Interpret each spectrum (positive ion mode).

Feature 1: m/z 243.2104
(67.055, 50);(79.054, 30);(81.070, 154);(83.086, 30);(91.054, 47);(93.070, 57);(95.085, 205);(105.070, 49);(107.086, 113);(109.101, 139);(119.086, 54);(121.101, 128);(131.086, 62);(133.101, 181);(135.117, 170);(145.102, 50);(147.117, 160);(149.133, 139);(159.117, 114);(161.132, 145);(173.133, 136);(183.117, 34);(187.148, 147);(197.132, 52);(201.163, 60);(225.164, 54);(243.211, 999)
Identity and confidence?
Fragment formulas: 135.117 C10H15+, 133.101 C10H13+, 95.085 C7H11+. Ion formula C18H27+; adduct and structure open. RT = 322 s

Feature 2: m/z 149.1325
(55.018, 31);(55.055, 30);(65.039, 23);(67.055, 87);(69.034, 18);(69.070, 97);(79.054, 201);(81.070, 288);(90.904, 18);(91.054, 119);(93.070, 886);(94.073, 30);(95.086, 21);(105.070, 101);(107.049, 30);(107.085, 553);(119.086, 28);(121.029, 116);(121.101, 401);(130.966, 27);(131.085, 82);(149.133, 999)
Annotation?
Assigned ions: 121.101 C9H13+, 107.085 C8H11+, 93.070 C7H9+. Ion formula C11H17+; adduct and structure open. RT = 323 s

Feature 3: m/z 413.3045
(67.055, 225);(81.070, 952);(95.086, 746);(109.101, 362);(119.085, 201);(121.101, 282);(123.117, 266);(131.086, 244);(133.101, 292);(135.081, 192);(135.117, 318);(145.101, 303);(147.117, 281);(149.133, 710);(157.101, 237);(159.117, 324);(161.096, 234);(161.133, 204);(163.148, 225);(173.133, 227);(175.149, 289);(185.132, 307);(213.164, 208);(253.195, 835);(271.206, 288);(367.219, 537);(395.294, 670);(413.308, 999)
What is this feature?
Main product ions: 253.195 C19H25+, 95.086 C7H11+, 81.070 C6H9+. Ion formula C27H41O3+; adduct and structure open. Class: Steroids and steroid derivatives. RT = 323 s

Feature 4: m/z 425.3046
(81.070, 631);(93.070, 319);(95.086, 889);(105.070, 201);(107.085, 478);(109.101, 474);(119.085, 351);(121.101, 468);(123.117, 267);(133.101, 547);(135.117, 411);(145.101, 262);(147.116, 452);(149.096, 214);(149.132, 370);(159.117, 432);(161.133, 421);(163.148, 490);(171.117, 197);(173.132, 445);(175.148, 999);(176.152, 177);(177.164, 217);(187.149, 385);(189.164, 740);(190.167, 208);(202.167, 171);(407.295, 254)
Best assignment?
Fragment formulas: 189.164 C14H21+, 175.148 C13H19+, 163.148 C12H19+, 133.101 C10H13+, 95.086 C7H11+, 81.070 C6H9+. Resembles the [M+H-H2O]+ spectrum of enoxolone (CC1(C(=O)O)CCC2(C)CCC3(C)C(=CC(=O)C4C5(C)CCC(O)C(C)(C)C5CCC43C)C2C1, m/z 453.3363); the precursor differs by -C2H4. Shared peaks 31, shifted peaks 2. Ion formula C28H41O3+. The scaffold is a hypothesis. RT = 324 s

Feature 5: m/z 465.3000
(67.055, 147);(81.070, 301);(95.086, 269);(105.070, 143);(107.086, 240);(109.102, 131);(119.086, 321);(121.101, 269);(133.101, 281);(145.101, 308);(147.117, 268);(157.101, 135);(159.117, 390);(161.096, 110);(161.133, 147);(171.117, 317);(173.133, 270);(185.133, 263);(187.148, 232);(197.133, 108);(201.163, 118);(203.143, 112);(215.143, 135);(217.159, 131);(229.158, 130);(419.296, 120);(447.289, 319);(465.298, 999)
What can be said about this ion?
Fragments: 159.117 C12H15+, 119.086 C9H11+. Ion formula C30H41O4+; adduct and structure open. RT = 324 s

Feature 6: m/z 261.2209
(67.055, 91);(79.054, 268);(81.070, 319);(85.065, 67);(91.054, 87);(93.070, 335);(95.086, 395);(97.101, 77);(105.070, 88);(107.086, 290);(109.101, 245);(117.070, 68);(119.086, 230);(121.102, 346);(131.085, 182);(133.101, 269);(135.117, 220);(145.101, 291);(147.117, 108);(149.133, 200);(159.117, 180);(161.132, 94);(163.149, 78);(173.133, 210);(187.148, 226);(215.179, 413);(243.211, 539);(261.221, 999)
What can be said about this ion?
Fragment formulas: 243.211 C18H27+, 215.179 C16H23+. Ion formula C18H29O+; adduct and structure open. RT = 326 s

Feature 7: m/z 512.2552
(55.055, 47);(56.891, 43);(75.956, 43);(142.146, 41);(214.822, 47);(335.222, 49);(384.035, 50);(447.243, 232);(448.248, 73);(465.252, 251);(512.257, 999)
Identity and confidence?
No confident match or formula. RT = 326 s

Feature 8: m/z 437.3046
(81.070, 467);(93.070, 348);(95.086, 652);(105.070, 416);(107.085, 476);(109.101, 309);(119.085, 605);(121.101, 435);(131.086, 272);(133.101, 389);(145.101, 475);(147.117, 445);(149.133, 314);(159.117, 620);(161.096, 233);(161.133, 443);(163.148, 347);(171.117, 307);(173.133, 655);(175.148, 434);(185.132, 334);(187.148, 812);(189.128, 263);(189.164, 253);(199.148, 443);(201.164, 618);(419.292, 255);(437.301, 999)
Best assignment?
Assigned ions: 187.148 C14H19+, 173.133 C13H17+, 95.086 C7H11+. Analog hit: enoxolone | CC1(C(=O)O)CCC2(C)CCC3(C)C(=CC(=O)C4C5(C)CCC(O)C(C)(C)C5CCC43C)C2C1 | [M+H-H2O]+ | delta -16.0313 | -CH4. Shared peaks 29, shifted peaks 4. Ion formula C29H41O3+. The formula is firmer than the structure. RT = 326 s

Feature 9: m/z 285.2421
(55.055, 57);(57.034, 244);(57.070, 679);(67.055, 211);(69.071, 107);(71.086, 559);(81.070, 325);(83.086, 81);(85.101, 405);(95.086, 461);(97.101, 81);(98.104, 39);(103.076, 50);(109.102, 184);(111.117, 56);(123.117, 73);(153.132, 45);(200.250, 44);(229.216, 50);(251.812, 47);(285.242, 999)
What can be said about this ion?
Ion formula C17H33O3+; adduct and structure open. Class: Glycerolipids. RT = 330 s

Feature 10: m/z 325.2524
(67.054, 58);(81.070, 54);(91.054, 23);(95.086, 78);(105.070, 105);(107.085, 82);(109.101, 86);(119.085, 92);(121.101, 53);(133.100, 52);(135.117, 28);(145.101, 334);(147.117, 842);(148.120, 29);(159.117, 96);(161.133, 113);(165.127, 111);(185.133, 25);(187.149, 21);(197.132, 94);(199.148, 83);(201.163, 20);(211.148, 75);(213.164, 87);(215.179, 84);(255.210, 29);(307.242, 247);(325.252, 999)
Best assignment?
Main product ions: 307.242 C23H31+, 147.117 C11H15+, 145.101 C11H13+. Ion formula C23H33O+; adduct and structure open. RT = 331 s

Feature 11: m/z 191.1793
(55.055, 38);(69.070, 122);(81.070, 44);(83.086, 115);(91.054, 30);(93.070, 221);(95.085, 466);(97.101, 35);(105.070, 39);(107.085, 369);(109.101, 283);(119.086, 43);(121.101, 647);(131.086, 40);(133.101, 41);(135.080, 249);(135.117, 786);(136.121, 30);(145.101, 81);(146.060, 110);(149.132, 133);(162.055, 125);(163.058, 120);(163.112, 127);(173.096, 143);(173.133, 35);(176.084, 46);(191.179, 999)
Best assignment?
Fragments: 135.117 C10H15+, 121.101 C9H13+, 109.101 C8H13+, 107.085 C8H11+, 95.085 C7H11+, 93.070 C7H9+. Ion formula C14H23+; adduct and structure open. RT = 332 s

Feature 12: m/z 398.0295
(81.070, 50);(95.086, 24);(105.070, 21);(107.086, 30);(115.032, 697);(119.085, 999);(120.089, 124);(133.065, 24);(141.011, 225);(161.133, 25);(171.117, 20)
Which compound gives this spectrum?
Unknown. RT = 333 s

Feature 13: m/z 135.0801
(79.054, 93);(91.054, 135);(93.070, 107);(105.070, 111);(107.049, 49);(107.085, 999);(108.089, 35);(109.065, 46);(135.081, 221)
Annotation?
Fragment formulas: 107.085 C8H11+, 107.049 C7H7O+, 105.070 C8H9+, 93.070 C7H9+, 91.054 C7H7+, 79.054 C6H7+. Ion formula C9H11O+; adduct and structure open. Class: Benzene and substituted derivatives. RT = 335 s

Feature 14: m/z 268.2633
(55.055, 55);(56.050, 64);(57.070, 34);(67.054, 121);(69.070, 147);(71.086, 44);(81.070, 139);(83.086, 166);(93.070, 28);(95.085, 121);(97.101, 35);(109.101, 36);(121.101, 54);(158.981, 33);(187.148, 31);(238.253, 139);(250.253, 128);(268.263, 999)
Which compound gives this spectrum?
Main product ions: 238.253 C16H32N+, 83.086 C6H11+, 81.070 C6H9+, 69.070 C5H9+. Ion formula C17H34NO+; adduct and structure open. RT = 337 s

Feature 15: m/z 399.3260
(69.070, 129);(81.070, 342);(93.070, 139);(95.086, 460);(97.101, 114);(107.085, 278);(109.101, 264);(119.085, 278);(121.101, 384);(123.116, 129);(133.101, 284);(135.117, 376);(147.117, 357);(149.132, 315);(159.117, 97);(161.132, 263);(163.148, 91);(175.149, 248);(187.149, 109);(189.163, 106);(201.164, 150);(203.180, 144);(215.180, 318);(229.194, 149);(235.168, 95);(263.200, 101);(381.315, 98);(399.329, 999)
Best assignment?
Unknown. RT = 338 s

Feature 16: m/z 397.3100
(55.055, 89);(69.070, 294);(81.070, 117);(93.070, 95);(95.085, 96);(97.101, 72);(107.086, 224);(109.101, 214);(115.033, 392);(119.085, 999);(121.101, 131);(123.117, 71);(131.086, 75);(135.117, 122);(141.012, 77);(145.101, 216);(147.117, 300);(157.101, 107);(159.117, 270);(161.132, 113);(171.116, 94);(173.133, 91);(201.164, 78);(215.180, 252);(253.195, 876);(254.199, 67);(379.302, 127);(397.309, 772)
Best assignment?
Fragment formulas: 253.195 C19H25+, 147.117 C11H15+, 119.085 C9H11+. Ion formula C27H41O2+; adduct and structure open. RT = 338 s

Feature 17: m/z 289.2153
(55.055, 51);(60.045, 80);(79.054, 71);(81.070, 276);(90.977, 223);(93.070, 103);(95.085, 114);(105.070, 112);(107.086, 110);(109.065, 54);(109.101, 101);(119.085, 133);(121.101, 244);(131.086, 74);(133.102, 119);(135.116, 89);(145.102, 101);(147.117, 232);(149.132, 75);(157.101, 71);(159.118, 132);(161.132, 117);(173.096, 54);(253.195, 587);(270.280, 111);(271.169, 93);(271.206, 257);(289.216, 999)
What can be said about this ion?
Fragments: 253.195 C19H25+, 81.070 C6H9+. Ion formula C19H29O2+; adduct and structure open. Class: Steroids and steroid derivatives. RT = 341 s.
Candidates, with the chance of each: 0.26 Dehydroepiandrosterone, CC12CCC3C(CC=C4CC(O)CCC43C)C1CCC2=O as [M+H]+ | 0.11 CC12CCC3C(CCC4=CCC(O)CC43C)C1CCC2=O as [M+H]+ | 0.06 beta-AET, CC12CCC(O)CC1=CC(O)C1C2CCC2(C)C(O)CCC12 as [M+H-H2O]+ | 0.57 none of these

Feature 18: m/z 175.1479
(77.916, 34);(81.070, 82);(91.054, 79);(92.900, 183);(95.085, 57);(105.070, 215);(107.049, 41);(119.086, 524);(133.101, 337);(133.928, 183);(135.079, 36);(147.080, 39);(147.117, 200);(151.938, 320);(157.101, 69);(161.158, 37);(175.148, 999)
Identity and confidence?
Fragments: 133.101 C10H13+, 119.086 C9H11+, 105.070 C8H9+. Ion formula C13H19+; adduct and structure open. RT = 341 s

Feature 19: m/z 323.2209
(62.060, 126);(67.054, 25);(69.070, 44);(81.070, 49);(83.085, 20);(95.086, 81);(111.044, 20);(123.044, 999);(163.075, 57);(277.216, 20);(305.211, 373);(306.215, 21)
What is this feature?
Main product ions: 305.211 C19H29O3+, 163.075 C10H11O2+, 123.044 C7H7O2+, 95.086 C7H11+, 81.070 C6H9+, 69.070 C5H9+. Ion formula C19H31O4+; adduct and structure open. RT = 342 s

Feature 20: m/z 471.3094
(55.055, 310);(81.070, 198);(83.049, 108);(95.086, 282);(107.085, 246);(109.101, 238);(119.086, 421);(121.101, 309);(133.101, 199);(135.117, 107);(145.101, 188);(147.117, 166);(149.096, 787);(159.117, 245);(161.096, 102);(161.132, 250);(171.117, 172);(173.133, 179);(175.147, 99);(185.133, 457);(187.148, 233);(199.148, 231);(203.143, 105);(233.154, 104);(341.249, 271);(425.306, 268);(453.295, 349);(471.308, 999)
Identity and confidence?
Ion formula C29H43O5+; adduct and structure open. RT = 344 s

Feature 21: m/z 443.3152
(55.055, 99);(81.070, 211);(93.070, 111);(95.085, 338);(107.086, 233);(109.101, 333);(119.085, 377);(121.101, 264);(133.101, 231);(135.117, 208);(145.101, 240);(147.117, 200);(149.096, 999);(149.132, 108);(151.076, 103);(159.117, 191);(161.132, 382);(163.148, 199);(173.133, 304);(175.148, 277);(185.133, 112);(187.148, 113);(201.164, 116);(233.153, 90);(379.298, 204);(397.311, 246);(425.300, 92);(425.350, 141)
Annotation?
Fragment formulas: 173.133 C13H17+, 161.132 C12H17+, 149.096 C10H13O+, 119.085 C9H11+, 109.101 C8H13+, 95.085 C7H11+. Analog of Enoxolone (CC1(C(=O)O)CCC2(C)CCC3(C)C(=C2C1)CC(=O)C1C2(C)CCC(O)C(C)(C)C2CCC13C); mass difference -28.0313, -C2H4. (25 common, 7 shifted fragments) Formula C28H42O4, [M+H]+. Treat the relationship as a lead only. RT = 344 s

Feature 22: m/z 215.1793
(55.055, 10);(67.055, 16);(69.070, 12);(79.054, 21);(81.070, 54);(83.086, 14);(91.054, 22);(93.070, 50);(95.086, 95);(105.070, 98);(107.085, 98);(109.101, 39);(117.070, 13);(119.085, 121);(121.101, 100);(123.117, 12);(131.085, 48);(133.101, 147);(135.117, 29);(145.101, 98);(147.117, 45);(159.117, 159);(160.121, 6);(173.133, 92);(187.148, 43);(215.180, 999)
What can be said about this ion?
Peaks explained: 159.117 C12H15+, 133.101 C10H13+, 121.101 C9H13+, 119.085 C9H11+, 107.085 C8H11+, 105.070 C8H9+. Ion formula C16H23+; adduct and structure open. RT = 344 s

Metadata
Organism: Mus musculus
Mass spectrometer: Q Exactive
Study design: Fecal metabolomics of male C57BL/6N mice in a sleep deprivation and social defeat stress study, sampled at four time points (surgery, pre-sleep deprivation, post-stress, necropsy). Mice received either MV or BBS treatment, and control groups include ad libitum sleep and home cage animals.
This injection: time: surgery; strain: C57BL/6N; latitude and longitude as deposited: 42.06 N, 87.67 W; material: stool; method: C18 reverse phase, positive mode, Q Exactive; extract: methanol-water (1:1); treatment: MV; sleep: ad libitum
Project: ONR Primary - Stool
